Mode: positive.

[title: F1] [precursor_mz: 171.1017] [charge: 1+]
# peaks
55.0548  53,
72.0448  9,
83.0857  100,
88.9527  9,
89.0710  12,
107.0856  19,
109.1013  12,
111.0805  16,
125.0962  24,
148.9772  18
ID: Assigned ions: 125.0962 C8H13O+, 83.0857 C6H11+, 55.0548 C4H7+. Ion formula C9H15O3+; adduct and structure open. Estimated probability 1.00. tR 116 s.

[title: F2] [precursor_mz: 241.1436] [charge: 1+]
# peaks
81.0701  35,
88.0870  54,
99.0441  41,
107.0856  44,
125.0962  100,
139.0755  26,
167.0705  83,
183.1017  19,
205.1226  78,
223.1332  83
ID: C13H21O4+; most likely C13H20O4 as [M+H]+. No structure assigned. Estimated probability 0.80. tR 128 s.

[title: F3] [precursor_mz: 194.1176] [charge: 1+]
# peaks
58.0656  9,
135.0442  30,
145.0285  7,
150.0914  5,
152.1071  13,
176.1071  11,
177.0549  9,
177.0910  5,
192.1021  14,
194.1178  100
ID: Peaks explained: 176.1071 C11H14NO+, 152.1071 C9H14NO+, 135.0442 C8H7O2+, 58.0656 C3H8N+. C11H16NO2+; most likely C11H15NO2 as [M+H]+. No structure assigned. Estimated probability 0.88. tR 126 s.
Chance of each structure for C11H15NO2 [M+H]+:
  CC(=O)C1=C(C)NC(C)=C(C(C)=O)C1, p=19%
  5-acetyl-1-methyl-3,3a,7,7a-tetrahydro-2H-indol-6-one, CC(=O)C1=CC2CCN(C)C2CC1=O, p=3%
  other, p=78%

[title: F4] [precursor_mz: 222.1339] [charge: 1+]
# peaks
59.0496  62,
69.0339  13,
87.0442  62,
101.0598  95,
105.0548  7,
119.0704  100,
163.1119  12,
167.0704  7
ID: Main product ions: 119.0704 C5H11O3+, 101.0598 C5H9O2+, 87.0442 C4H7O2+, 59.0496 C3H7O+. C9H20NO5+; most likely C9H16O5 as [M+NH4]+. No structure assigned. Estimated probability 0.99. tR 124 s.
Chance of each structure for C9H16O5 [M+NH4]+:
  [(2R)-4-methoxy-4-oxobutan-2-yl] (3R)-3-hydroxybutanoate, COC(=O)CC(C)OC(=O)CC(C)O (in silico), p=15%
  other, p=85%

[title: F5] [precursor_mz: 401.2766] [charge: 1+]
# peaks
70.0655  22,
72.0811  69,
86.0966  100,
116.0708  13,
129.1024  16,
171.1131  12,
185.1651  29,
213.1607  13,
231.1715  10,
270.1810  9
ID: Fragments: 185.1651 C10H21N2O+, 129.1024 C6H13N2O+, 116.0708 C5H10NO2+, 86.0966 C5H12N+, 72.0811 C4H10N+, 70.0655 C4H8N+. C19H37N4O5+; most likely C19H36N4O5 as [M+H]+. No structure assigned. Likely class: Polypeptides. Estimated probability 0.98. tR 129 s.

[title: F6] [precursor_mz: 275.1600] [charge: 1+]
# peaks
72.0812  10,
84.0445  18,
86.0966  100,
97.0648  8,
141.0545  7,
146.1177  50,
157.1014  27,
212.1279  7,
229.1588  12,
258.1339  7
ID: Main product ions: 146.1177 C7H16NO2+, 86.0966 C5H12N+, 84.0445 C4H6NO+. C12H23N2O5+; most likely C12H22N2O5 as [M+H]+. No structure assigned. Likely class: Carboxylic acids and derivatives. Estimated probability 0.94. tR 110 s.
Chance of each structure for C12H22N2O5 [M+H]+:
  COC(=O)C(CC(C)C)NC(=O)CCC(N)C(=O)O (in silico), p=23%
  other, p=77%

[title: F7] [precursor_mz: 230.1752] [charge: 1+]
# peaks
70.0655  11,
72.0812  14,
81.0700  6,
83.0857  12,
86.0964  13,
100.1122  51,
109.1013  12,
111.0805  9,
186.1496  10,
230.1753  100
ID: Peaks explained: 109.1013 C8H13+, 100.1122 C6H14N+, 86.0964 C5H12N+, 83.0857 C6H11+, 72.0812 C4H10N+, 70.0655 C4H8N+. Ion formula C12H24NO3+; adduct and structure open. Estimated probability 0.99. tR 113 s.

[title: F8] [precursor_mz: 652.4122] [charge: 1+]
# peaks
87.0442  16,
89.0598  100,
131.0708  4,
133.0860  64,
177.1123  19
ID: Formula C28H58O15, ion [M+NH4]+. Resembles HO-PEG14-OH (OCCOCCOCCOCCOCCOCCOCCOCCOCCOCCOCCOCCOCCOCCO) but not peak for peak; possibly an isomer. tR 133 s.

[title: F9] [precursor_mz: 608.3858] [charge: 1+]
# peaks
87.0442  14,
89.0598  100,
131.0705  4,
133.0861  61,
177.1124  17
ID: C26H54O14, [M+NH4]+: HO-PEG13-OH or an isomer (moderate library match). OCCOCCOCCOCCOCCOCCOCCOCCOCCOCCOCCOCCOCCO. tR 129 s.

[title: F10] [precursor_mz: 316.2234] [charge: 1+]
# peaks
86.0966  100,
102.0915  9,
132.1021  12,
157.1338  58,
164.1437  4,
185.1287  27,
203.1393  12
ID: Fragments: 203.1393 C9H19N2O3+, 185.1287 C9H17N2O2+, 157.1338 C8H17N2O+, 86.0966 C5H12N+. C15H30N3O4+; most likely C15H29N3O4 as [M+H]+. No structure assigned. Estimated probability 0.99. tR 118 s.
Chance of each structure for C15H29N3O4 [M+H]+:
  Leu-Ala-Leu, CC(C)CC(N)C(=O)NC(C)C(=O)NC(CC(C)C)C(=O)O, p=13%
  other, p=87%

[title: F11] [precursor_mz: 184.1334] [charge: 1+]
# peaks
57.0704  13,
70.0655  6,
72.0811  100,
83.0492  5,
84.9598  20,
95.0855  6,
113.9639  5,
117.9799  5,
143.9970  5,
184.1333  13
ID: Ion formula C10H18NO2+; adduct and structure open. Likely class: Carboxylic acids and derivatives. Estimated probability 0.99. tR 109 s.

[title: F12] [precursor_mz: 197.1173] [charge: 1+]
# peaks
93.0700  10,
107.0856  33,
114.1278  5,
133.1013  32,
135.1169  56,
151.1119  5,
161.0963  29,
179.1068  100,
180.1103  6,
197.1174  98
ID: [M+H]+ of Loliolide (C11H16O3); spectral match. CC1(C)CC(O)CC2(C)OC(=O)C=C12. tR 133 s.

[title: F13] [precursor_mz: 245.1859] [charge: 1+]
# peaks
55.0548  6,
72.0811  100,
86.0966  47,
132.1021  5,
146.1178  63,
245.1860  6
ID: Assigned ions: 146.1178 C7H16NO2+, 86.0966 C5H12N+, 72.0811 C4H10N+, 55.0548 C4H7+. C12H25N2O3+; most likely C12H24N2O3 as [M+H]+. No structure assigned. Estimated probability 1.00. tR 119 s.

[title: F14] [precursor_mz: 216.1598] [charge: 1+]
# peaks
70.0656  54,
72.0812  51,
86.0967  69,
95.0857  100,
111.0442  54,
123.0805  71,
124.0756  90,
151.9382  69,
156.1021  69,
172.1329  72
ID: Main product ions: 172.1329 C9H18NO2+, 95.0857 C7H11+. Ion formula C11H22NO3+; adduct and structure open. Estimated probability 1.00. tR 113 s.

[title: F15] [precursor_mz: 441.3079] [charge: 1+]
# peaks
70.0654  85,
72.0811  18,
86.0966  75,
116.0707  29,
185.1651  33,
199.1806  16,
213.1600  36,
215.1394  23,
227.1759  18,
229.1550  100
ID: Assigned ions: 229.1550 C11H21N2O3+, 213.1600 C11H21N2O2+, 86.0966 C5H12N+, 70.0654 C4H8N+. C22H41N4O5+; most likely C22H40N4O5 as [M+H]+. No structure assigned. Likely class: Polypeptides. Estimated probability 0.98. tR 131 s.

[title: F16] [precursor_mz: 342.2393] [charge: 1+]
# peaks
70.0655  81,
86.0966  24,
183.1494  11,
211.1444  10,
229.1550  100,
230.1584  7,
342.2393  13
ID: Marker ions: 70.0655 pyrrolinium (proline/pyrrolidine immonium). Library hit: diprotin A; C17H31N3O4; [M+H]+; CCC(C)C(N)C(=O)N1CCCC1C(=O)NC(C(=O)O)C(C)CC. Isomers are not excluded. tR 118 s.

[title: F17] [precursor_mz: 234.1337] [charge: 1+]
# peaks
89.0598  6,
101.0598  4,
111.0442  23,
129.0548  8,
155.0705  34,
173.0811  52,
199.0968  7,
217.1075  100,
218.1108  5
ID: Ion formula C10H20NO5+; adduct and structure open. Estimated probability 1.00. tR 125 s.

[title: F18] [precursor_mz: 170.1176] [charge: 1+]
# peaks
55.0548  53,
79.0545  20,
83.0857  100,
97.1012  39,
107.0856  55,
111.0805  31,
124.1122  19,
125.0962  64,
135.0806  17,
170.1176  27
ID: Ion formula C9H16NO2+; adduct and structure open. Estimated probability 1.00. tR 114 s.

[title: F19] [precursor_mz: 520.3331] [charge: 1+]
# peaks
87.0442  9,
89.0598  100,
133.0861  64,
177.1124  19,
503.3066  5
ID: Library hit: undecaethylene glycol; C22H46O12; [M+NH4]+; C(COCCOCCOCCOCCOCCOCCOCCOCCO)OCCOCCO. (Organic oxygen compounds / Organooxygen compounds). tR 123 s.

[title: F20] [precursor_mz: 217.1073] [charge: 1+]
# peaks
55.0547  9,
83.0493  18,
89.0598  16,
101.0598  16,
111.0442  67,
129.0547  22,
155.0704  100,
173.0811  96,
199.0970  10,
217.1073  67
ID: Ion formula C10H17O5+; adduct and structure open. Estimated probability 0.99. tR 123 s.

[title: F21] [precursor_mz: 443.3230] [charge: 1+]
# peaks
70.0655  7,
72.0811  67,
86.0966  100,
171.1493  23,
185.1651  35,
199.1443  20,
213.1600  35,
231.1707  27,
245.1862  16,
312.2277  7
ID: Peaks explained: 231.1707 C11H23N2O3+, 213.1600 C11H21N2O2+, 185.1651 C10H21N2O+, 171.1493 C9H19N2O+, 86.0966 C5H12N+, 72.0811 C4H10N+. C22H43N4O5+; most likely C22H42N4O5 as [M+H]+. No structure assigned. Estimated probability 0.99. tR 136 s.

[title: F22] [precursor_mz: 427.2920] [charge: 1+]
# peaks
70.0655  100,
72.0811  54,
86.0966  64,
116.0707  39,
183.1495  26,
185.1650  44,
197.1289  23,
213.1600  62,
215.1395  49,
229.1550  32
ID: Peaks explained: 213.1600 C11H21N2O2+, 86.0966 C5H12N+, 72.0811 C4H10N+, 70.0655 C4H8N+. C21H39N4O5+; most likely C21H38N4O5 as [M+H]+. No structure assigned. Estimated probability 0.98. tR 121 s.
Chance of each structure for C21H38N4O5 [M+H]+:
  CC(C)CC(N)C(=O)NC(C(=O)NC(C(=O)N1CCCC1C(=O)O)C(C)C)C(C)C (in silico), p=5%
  CCC(C)C(N)C(=O)NC(C(=O)NC(C(=O)N1CCCC1C(=O)O)C(C)C)C(C)C (in silico), p=5%
  other, p=90%

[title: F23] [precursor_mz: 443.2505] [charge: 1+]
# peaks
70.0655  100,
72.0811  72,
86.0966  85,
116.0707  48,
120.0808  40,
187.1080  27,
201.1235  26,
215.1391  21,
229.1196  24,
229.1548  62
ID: Peaks explained: 86.0966 C5H12N+, 72.0811 C4H10N+, 70.0655 C4H8N+. C20H35N4O7+; most likely C20H34N4O7 as [M+H]+. No structure assigned. Estimated probability 0.99. tR 115 s.

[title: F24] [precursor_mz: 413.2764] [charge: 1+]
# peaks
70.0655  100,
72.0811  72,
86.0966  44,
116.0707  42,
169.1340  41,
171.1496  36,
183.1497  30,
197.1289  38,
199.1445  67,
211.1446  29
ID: Assigned ions: 199.1445 C10H19N2O2+, 86.0966 C5H12N+, 72.0811 C4H10N+, 70.0655 C4H8N+. C20H37N4O5+; most likely C20H36N4O5 as [M+H]+. No structure assigned. Estimated probability 0.98. tR 112 s.
Chance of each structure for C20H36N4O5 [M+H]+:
  CC(C)C(N)C(=O)NC(C(=O)NC(C(=O)N1CCCC1C(=O)O)C(C)C)C(C)C (in silico), p=6%
  CCC(C)C(N)C(=O)NC(CC(C)C)C(=O)NC(C)C(=O)N1CCCC1C(=O)O, p=4%
  other, p=90%

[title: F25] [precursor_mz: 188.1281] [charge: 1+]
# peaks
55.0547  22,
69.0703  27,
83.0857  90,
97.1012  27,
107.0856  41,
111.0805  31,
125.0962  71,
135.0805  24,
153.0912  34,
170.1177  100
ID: Fragments: 170.1177 C9H16NO2+, 125.0962 C8H13O+, 83.0857 C6H11+. C9H18NO3+; most likely C9H17NO3 as [M+H]+. No structure assigned. Likely class: Fatty Acyls. Estimated probability 0.94. tR 114 s.
Chance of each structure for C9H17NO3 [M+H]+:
  9-amino-9-oxononanoic acid, NC(=O)CCCCCCCC(=O)O, p=52%
  8-amino-7-oxononanoic acid, CC(N)C(=O)CCCCCC(=O)O, p=7%
  8-amino-2-methyl-8-oxooctanoic acid, CC(CCCCCC(N)=O)C(=O)O, p=5%
  other, p=36%

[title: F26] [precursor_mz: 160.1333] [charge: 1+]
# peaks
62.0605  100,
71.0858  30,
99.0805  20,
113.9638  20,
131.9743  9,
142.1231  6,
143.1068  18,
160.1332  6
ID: Ion formula C8H18NO2+; adduct and structure open. Likely class: Organonitrogen compounds. Estimated probability 1.00. tR 114 s.

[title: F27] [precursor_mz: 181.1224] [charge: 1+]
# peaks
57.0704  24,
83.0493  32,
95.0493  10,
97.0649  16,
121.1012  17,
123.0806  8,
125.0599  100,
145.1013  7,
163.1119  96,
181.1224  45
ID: Ion formula C11H17O2+; adduct and structure open. Possibly formed in the source. Estimated probability 1.00. tR 118 s.

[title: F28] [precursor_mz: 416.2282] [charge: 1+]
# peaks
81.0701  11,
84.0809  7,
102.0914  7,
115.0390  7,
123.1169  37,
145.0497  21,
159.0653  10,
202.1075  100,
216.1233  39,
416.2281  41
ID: C20H34NO8+; most likely C20H33NO8 as [M+H]+. No structure assigned. Estimated probability 0.94. tR 116 s.
Chance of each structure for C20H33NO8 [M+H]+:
  COC(=O)CCC(=O)OC1CC(C)(C)N(CCOC(=O)CCC(=O)O)C(C)(C)C1 (in silico), p=21%
  other, p=79%

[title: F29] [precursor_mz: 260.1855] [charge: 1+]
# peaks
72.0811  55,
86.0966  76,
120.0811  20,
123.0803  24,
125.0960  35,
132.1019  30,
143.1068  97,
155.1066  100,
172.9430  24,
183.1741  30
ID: Fragments: 155.1066 C9H15O2+, 143.1068 C8H15O2+, 86.0966 C5H12N+. Ion formula C13H26NO4+; adduct and structure open. Estimated probability 1.00. tR 128 s.

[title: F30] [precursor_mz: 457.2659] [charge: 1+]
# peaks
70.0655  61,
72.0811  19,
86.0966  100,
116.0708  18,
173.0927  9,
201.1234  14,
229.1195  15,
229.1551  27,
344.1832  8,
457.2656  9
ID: C21H37N4O7+; most likely C21H36N4O7 as [M+H]+. No structure assigned. Estimated probability 0.98. tR 128 s.

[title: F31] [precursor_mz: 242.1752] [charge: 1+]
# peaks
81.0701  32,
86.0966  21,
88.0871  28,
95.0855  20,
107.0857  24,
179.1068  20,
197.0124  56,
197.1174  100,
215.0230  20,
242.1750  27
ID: Peaks explained: 197.1174 C11H17O3+, 107.0857 C8H11+, 81.0701 C6H9+. Ion formula C13H24NO3+; adduct and structure open. Estimated probability 0.99. tR 131 s.

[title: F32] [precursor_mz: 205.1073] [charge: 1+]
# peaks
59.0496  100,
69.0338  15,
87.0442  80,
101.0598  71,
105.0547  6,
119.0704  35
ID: C9H17O5+; most likely C9H16O5 as [M+H]+. No structure assigned. Estimated probability 0.98. tR 122 s.
Chance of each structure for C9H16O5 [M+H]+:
  [(2R)-4-methoxy-4-oxobutan-2-yl] (3R)-3-hydroxybutanoate, COC(=O)CC(C)OC(=O)CC(C)O (in silico), p=11%
  other, p=89%

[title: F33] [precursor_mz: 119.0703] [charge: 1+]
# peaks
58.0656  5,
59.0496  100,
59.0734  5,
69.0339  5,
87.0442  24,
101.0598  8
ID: Ion formula C5H11O3+; adduct and structure open. Estimated probability 1.00. tR 124 s.

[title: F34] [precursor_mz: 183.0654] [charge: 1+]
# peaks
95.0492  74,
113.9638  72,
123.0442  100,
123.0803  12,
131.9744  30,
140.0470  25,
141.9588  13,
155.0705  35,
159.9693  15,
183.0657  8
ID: Fragments: 123.0442 C7H7O2+, 95.0492 C6H7O+. Level 2: Syringaldehyde | C9H10O4 | [M+H]+ | O(C)c1cc(C=O)cc(OC)c1O. Class: Benzenoids > Phenols. tR 121 s.

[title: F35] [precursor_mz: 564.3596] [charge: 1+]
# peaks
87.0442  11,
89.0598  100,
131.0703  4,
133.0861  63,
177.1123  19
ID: Putatively dodecaethylene glycol (C24H50O13, [M+NH4]+): OCCOCCOCCOCCOCCOCCOCCOCCOCCOCCOCCOCCO. tR 127 s.

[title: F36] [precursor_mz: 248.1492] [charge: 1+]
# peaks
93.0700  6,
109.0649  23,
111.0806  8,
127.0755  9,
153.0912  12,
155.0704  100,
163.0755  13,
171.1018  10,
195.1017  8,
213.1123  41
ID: C11H22NO5+; most likely C11H18O5 as [M+NH4]+. No structure assigned. Estimated probability 0.99. tR 125 s.

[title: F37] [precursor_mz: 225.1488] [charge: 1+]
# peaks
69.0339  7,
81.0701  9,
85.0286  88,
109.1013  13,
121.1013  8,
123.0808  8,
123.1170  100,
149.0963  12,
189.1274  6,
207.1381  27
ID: Ion formula C13H21O3+; adduct and structure open. Estimated probability 1.00. tR 119 s.

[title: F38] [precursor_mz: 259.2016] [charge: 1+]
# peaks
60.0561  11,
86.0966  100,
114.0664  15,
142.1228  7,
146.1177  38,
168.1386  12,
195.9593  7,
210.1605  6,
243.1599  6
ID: C13H27N2O3+; most likely C13H26N2O3 as [M+H]+. No structure assigned. Likely class: Carboxylic acids and derivatives. Estimated probability 0.92. tR 137 s.

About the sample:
Source given for the study: environmental samples
Instrument: Q Exactive
Preparation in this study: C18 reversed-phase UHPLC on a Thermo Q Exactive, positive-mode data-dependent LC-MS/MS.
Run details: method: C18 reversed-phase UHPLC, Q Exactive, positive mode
Title: EMP 500 Metabolomics
Keywords: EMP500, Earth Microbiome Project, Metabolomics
